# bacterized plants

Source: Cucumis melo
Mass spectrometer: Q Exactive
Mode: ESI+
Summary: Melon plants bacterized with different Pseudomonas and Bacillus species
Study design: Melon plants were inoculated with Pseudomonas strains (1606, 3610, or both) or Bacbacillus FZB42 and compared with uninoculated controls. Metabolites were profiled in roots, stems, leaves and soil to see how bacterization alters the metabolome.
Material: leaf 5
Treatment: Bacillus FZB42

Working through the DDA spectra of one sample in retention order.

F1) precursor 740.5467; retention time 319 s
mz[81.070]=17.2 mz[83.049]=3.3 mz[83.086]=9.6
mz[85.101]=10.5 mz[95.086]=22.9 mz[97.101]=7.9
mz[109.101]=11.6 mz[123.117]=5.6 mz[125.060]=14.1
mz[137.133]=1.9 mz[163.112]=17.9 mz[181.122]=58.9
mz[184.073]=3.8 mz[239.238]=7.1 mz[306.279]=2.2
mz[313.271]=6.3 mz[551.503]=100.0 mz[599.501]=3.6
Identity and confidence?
PG 32:0, C38H75O10P, [M+NH4]+; phosphatidylglycerol (or its isomer BMP) by its class-specific fragments.
Fragment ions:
- 551.503: C35H67O4+
- 239.238: C16H31O+
- 181.122: C11H17O2+
- 163.112: C11H15O+
- 125.060: C7H9O2+
- 123.117: C9H15+
- 109.101: C8H13+
- 97.101: C7H13+
- 95.086: C7H11+
- 85.101: C6H13+
- 83.086: C6H11+
- 81.070: C6H9+

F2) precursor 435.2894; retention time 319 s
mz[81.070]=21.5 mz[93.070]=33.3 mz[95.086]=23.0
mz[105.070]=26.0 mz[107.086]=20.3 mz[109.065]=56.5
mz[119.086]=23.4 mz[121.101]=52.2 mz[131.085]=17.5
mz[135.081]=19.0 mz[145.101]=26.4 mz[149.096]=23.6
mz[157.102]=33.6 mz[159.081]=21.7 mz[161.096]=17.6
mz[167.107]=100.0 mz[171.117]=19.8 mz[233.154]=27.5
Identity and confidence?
The ion is C29H39O3+. Confidence 0.93.
Fragment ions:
- 233.154: C15H21O2+
- 171.117: C13H15+
- 167.107: C10H15O2+
- 161.096: C11H13O+
- 159.081: C11H11O+
- 157.102: C12H13+
- 149.096: C10H13O+
- 145.101: C11H13+
- 135.081: C9H11O+
- 131.085: C10H11+
- 121.101: C9H13+
- 119.086: C9H11+
- 109.065: C7H9O+
- 107.086: C8H11+
- 105.070: C8H9+
- 95.086: C7H11+
- 93.070: C7H9+
- 81.070: C6H9+

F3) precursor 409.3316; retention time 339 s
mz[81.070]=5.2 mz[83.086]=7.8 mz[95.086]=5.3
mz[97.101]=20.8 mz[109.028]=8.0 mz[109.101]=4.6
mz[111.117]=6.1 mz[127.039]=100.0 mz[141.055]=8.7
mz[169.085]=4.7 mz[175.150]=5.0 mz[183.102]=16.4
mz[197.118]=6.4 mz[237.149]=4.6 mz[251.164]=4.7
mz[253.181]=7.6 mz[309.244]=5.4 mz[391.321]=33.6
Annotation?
The ion is C25H45O4+. Confidence 0.97.
Fragment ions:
- 391.321: C25H43O3+
- 309.244: C19H33O3+
- 253.181: C15H25O3+
- 251.164: C15H23O3+
- 237.149: C14H21O3+
- 197.118: C11H17O3+
- 183.102: C10H15O3+
- 169.085: C9H13O3+
- 141.055: C7H9O3+
- 127.039: C6H7O3+
- 111.117: C8H15+
- 109.101: C8H13+
- 109.028: C6H5O2+
- 97.101: C7H13+
- 95.086: C7H11+
- 83.086: C6H11+
- 81.070: C6H9+

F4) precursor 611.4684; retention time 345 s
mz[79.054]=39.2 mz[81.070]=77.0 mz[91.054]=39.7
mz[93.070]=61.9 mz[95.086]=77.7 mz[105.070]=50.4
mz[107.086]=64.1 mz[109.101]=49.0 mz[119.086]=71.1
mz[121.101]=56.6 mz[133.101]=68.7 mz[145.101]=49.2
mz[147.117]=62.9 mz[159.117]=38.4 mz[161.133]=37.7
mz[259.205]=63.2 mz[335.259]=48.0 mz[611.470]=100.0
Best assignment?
The ion is C39H63O5+. Confidence 0.99.
Fragment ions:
- 611.470: C39H63O5+ precursor
- 335.259: C21H35O3+
- 259.205: C18H27O+
- 161.133: C12H17+
- 159.117: C12H15+
- 147.117: C11H15+
- 145.101: C11H13+
- 133.101: C10H13+
- 121.101: C9H13+
- 119.086: C9H11+
- 109.101: C8H13+
- 107.086: C8H11+
- 105.070: C8H9+
- 95.086: C7H11+
- 93.070: C7H9+
- 91.054: C7H7+
- 81.070: C6H9+
- 79.054: C6H7+

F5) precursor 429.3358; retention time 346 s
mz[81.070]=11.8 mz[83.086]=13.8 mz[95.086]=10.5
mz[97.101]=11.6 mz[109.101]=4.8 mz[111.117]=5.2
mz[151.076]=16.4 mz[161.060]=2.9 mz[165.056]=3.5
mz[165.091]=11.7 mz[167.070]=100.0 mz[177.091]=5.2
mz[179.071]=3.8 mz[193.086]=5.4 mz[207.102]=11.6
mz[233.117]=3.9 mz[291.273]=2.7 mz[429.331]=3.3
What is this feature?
The ion is C28H45O3+. Likely class: Prenol lipids. Confidence 0.99.
Fragment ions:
- 207.102: C12H15O3+
- 193.086: C11H13O3+
- 177.091: C11H13O2+
- 167.070: C9H11O3+
- 165.091: C10H13O2+
- 151.076: C9H11O2+
- 111.117: C8H15+
- 109.101: C8H13+
- 97.101: C7H13+
- 95.086: C7H11+
- 83.086: C6H11+
- 81.070: C6H9+

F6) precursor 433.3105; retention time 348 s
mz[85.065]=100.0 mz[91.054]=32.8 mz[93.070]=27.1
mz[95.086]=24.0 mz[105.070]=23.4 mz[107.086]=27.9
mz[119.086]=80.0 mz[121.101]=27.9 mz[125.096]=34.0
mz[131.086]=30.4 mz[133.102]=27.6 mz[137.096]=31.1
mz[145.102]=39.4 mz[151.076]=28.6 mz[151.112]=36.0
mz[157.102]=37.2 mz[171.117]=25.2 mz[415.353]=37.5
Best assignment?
The ion is C30H41O2+. Confidence 0.93.
Fragment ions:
- 171.117: C13H15+
- 157.102: C12H13+
- 151.112: C10H15O+
- 151.076: C9H11O2+
- 145.102: C11H13+
- 137.096: C9H13O+
- 133.102: C10H13+
- 131.086: C10H11+
- 125.096: C8H13O+
- 121.101: C9H13+
- 119.086: C9H11+
- 107.086: C8H11+
- 105.070: C8H9+
- 95.086: C7H11+
- 93.070: C7H9+
- 91.054: C7H7+
- 85.065: C5H9O+

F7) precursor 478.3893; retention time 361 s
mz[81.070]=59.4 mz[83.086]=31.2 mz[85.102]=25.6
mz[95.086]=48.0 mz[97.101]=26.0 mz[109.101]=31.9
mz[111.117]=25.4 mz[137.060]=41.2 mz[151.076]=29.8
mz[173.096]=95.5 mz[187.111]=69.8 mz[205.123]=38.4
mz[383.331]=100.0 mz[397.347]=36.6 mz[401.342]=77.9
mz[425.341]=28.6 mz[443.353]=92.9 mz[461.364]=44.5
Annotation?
The ion is C29H52NO4+. Confidence 0.98.
Fragment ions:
- 461.364: C29H49O4+
- 443.353: C29H47O3+
- 425.341: C29H45O2+
- 401.342: C27H45O2+
- 397.347: C28H45O+
- 383.331: C27H43O+
- 205.123: C13H17O2+
- 187.111: C13H15O+
- 173.096: C12H13O+
- 151.076: C9H11O2+
- 137.060: C8H9O2+
- 111.117: C8H15+
- 109.101: C8H13+
- 97.101: C7H13+
- 95.086: C7H11+
- 85.102: C6H13+
- 83.086: C6H11+
- 81.070: C6H9+

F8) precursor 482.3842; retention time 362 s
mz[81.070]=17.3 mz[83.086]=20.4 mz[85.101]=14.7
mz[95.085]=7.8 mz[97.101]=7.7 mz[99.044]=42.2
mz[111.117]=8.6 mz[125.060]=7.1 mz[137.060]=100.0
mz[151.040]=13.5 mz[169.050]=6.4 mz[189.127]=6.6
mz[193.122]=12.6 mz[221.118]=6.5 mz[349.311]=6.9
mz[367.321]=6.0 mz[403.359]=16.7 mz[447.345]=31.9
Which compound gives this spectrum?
C28H52NO5+; most likely C28H48O5 as [M+NH4]+. No structure assigned. Confidence 0.95.
Fragment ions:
- 403.359: C27H47O2+
- 367.321: C23H43O3+
- 349.311: C23H41O2+
- 221.118: C13H17O3+
- 193.122: C12H17O2+
- 189.127: C13H17O+
- 169.050: C8H9O4+
- 151.040: C8H7O3+
- 137.060: C8H9O2+
- 125.060: C7H9O2+
- 111.117: C8H15+
- 99.044: C5H7O2+
- 97.101: C7H13+
- 95.085: C7H11+
- 85.101: C6H13+
- 83.086: C6H11+
- 81.070: C6H9+

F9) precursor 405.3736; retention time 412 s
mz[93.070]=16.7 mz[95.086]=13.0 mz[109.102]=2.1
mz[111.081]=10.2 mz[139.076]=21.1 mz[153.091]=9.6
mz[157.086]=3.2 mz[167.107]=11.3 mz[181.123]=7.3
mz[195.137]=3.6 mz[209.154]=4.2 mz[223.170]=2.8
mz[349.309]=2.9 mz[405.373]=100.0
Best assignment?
Tentative composition C27H49O2+. Confidence 0.72.
Fragment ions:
- 405.373: C27H49O2+ precursor
- 349.309: C23H41O2+
- 223.170: C14H23O2+
- 209.154: C13H21O2+
- 195.137: C12H19O2+
- 181.123: C11H17O2+
- 167.107: C10H15O2+
- 153.091: C9H13O2+
- 139.076: C8H11O2+
- 111.081: C7H11O+
- 109.102: C8H13+
- 95.086: C7H11+
- 93.070: C7H9+

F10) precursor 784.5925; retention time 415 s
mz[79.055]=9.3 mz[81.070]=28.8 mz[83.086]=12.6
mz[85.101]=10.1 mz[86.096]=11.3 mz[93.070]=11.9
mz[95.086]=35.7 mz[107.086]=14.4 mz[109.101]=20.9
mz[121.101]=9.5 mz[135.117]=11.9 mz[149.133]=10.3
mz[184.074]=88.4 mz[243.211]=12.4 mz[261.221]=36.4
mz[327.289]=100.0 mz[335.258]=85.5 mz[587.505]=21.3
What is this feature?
Precursor ion composition C44H82NO10+; no structure assigned.
Fragment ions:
- 587.505: C38H67O4+
- 335.258: C21H35O3+
- 327.289: C20H39O3+
- 261.221: C18H29O+
- 243.211: C18H27+
- 184.074: C9H12O4+•
- 149.133: C11H17+
- 135.117: C10H15+
- 121.101: C9H13+
- 109.101: C8H13+
- 107.086: C8H11+
- 95.086: C7H11+
- 93.070: C7H9+
- 86.096: C5H12N+
- 85.101: C6H13+
- 83.086: C6H11+
- 81.070: C6H9+
- 79.055: C6H7+

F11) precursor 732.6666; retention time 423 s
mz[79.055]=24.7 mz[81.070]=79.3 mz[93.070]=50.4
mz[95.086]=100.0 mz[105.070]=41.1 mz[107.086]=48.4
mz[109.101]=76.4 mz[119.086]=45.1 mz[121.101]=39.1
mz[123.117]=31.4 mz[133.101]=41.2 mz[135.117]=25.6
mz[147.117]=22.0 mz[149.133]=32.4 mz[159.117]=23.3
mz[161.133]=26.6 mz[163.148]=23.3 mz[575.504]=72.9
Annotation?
C50H86NO2+; most likely C50H82O2 as [M+NH4]+. No structure assigned. Likely class: Prenol lipids. Confidence 0.75.
Fragment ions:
- 163.148: C12H19+
- 161.133: C12H17+
- 159.117: C12H15+
- 149.133: C11H17+
- 147.117: C11H15+
- 135.117: C10H15+
- 133.101: C10H13+
- 123.117: C9H15+
- 121.101: C9H13+
- 119.086: C9H11+
- 109.101: C8H13+
- 107.086: C8H11+
- 105.070: C8H9+
- 95.086: C7H11+
- 93.070: C7H9+
- 81.070: C6H9+
- 79.055: C6H7+
